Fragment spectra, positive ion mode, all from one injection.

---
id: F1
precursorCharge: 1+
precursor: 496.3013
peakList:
  60.081: 26
  70.065: 21
  86.096: 142  # C5H12N+
  104.107: 169  # C5H14NO+
  125.000: 32
  184.073: 1000  # C5H15NO4P+
  478.292: 55  # C23H45NO7P+
  496.301: 26  # C23H47NO8P+ (precursor)
ID: [M+H]+ of PC 15:0, C23H46NO8P. RT 2.6 min.

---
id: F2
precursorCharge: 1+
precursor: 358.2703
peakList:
  59.061: 27
  72.081: 448  # C4H10N+
  86.096: 1000  # C5H12N+
  116.070: 29
  146.117: 349  # C7H16NO2+
  185.165: 723  # C10H21N2O+
  186.168: 32
  198.185: 81  # C12H24NO+
  199.181: 26
  213.160: 289  # C11H21N2O2+
  245.185: 34
  259.201: 25
  269.044: 24
  286.043: 28
  323.053: 32
ID: Ion C18H36N3O4+, likely [M+H]+ of C18H35N3O4; structure open. Class: Polypeptides. RT 2.5 min.

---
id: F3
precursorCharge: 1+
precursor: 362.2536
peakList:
  67.055: 286  # C5H7+
  69.070: 312  # C5H9+
  79.054: 208  # C6H7+
  81.070: 644  # C6H9+
  93.070: 233  # C7H9+
  95.049: 199  # C6H7O+
  95.085: 227  # C7H11+
  97.065: 413  # C6H9O+
  97.101: 241  # C7H13+
  105.070: 170  # C8H9+
  107.085: 319  # C8H11+
  109.065: 272  # C7H9O+
  109.101: 338  # C8H13+
  119.086: 264  # C9H11+
  121.101: 287  # C9H13+
  123.080: 260  # C8H11O+
  125.096: 253  # C8H13O+
  131.086: 161  # C10H11+
  133.101: 180  # C10H13+
  137.096: 551  # C9H13O+
  147.117: 230  # C11H15+
  155.106: 246  # C9H15O2+
  163.112: 198  # C11H15O+
  173.117: 523  # C9H17O3+
  189.112: 233  # C9H17O4+
  273.185: 418  # C18H25O2+
  291.195: 1000  # C18H27O3+
  309.205: 639  # C18H29O4+
ID: The ion is C18H36NO6+. RT 2.5 min.

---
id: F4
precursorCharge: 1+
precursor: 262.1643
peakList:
  67.055: 66  # C5H7+
  81.070: 25
  83.049: 39
  93.070: 23
  107.085: 24
  109.101: 107  # C8H13+
  111.044: 286  # C6H7O2+
  111.080: 59  # C7H11O+
  119.086: 20
  121.101: 41  # C9H13+
  131.085: 31
  135.117: 68  # C10H15+
  145.101: 60  # C11H13+
  147.117: 50  # C11H15+
  149.096: 38
  153.127: 114  # C10H17O+
  163.112: 340  # C11H15O+
  173.096: 84  # C12H13O+
  181.122: 420  # C11H17O2+
  182.125: 23
  191.107: 641  # C12H15O2+
  192.110: 34
  209.117: 193  # C12H17O3+
  227.128: 1000  # C12H19O4+
  228.131: 59
ID: Ion C12H24NO5+, likely [M+NH4]+ of C12H20O5; structure open. RT 2.5 min.
Possible structures for C12H20O5 [M+NH4]+ (probability): 4-Oxododecanedioic acid, O=C(O)CCCCCCCC(=O)CCC(=O)O, p=30%; 6-Oxododecanedioic acid, O=C(O)CCCCCC(=O)CCCCC(=O)O, p=4%; not listed, p=66%

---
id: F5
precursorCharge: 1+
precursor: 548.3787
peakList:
  58.066: 52  # C3H8N+
  60.081: 25
  144.102: 80  # C7H14NO2+
  162.112: 28
  236.149: 1000  # C10H22NO5+
  237.152: 50
  372.238: 43  # C19H34NO6+
  390.248: 155  # C19H36NO7+
  412.269: 21
  430.280: 77  # C22H40NO7+
  494.348: 71  # C28H48NO6+
  512.358: 175  # C28H50NO7+
  513.361: 24
  530.368: 90  # C28H52NO8+
  548.379: 35  # C28H54NO9+ (precursor)
ID: Ion C28H54NO9+, likely [M+H]+ of C28H53NO9; structure open. RT 2.7 min.

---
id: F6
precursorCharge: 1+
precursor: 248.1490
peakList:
  67.055: 149  # C5H7+
  79.054: 60  # C6H7+
  81.034: 59  # C5H5O+
  81.070: 115  # C6H9+
  86.060: 747
  87.044: 50  # C4H7O2+
  93.070: 113  # C7H9+
  95.049: 127  # C6H7O+
  95.085: 102  # C7H11+
  107.085: 139  # C8H11+
  109.101: 129  # C8H13+
  119.086: 112  # C9H11+
  121.101: 1000  # C9H13+
  124.087: 304
  126.055: 312
  131.086: 212  # C10H11+
  133.065: 49  # C9H9O+
  133.102: 108  # C10H13+
  149.096: 349  # C10H13O+
  161.012: 109
  167.107: 697  # C10H15O2+
  177.091: 58  # C11H13O2+
  185.117: 151  # C10H17O3+
  189.127: 134
  193.050: 123
  195.101: 188  # C11H15O3+
  206.135: 53
  206.154: 98
ID: The ion is C11H22NO5+. RT 2.5 min.

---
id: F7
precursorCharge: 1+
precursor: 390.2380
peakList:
  57.070: 60  # C4H9+
  70.065: 1000  # C4H8N+
  71.086: 116  # C5H11+
  72.081: 64  # C4H10N+
  86.060: 96  # C4H8NO+
  86.096: 156  # C5H12N+
  87.044: 46  # C4H7O2+
  89.060: 24
  95.085: 48  # C7H11+
  97.065: 26
  98.060: 26
  104.071: 446  # C4H10NO2+
  104.107: 58  # C5H14NO+
  116.071: 49  # C5H10NO2+
  120.081: 279  # C8H10N+
  136.062: 25
  146.117: 171  # C7H16NO2+
  149.023: 730  # C8H5O3+
  155.107: 44  # C9H15O2+
  156.138: 95  # C9H18NO+
  167.034: 99  # C8H7O4+
  174.149: 346  # C9H20NO2+
  217.134: 221  # C13H17N2O+
  243.170: 674  # C12H23N2O3+
  245.129: 137  # C14H17N2O2+
  291.195: 45  # C18H27O3+
  297.034: 59
  390.236: 104  # C21H32N3O4+ (precursor)
ID: Ion C21H32N3O4+, likely [M+H]+ of C21H31N3O4; structure open. RT 2.5 min.
Possible structures for C21H31N3O4 [M+H]+ (probability): COC(=O)C(CC(C)C)NC(=O)C1CCCN1C(=O)C(N)Cc1ccccc1 (in silico), p=12%; CCC(C)C(NC(=O)C1CCCN1C(=O)C(N)Cc1ccccc1)C(=O)OC (in silico), p=6%; not listed, p=82%

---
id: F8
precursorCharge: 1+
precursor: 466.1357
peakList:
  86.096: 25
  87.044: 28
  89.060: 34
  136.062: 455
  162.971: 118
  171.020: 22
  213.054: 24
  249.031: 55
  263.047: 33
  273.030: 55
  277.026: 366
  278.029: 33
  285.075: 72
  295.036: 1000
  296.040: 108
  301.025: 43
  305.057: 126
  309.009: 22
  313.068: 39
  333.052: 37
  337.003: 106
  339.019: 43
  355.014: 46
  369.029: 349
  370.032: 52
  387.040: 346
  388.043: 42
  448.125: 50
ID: Unknown. RT 2.5 min.

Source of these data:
Source given for the study: environmental samples
Mass spectrometer: Q Exactive
Study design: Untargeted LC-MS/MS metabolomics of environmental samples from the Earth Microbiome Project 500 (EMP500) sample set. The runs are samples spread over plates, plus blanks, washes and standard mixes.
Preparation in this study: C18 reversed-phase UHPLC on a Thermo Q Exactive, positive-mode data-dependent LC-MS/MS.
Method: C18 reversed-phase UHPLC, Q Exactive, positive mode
Dataset: EMP 500 Metabolomics
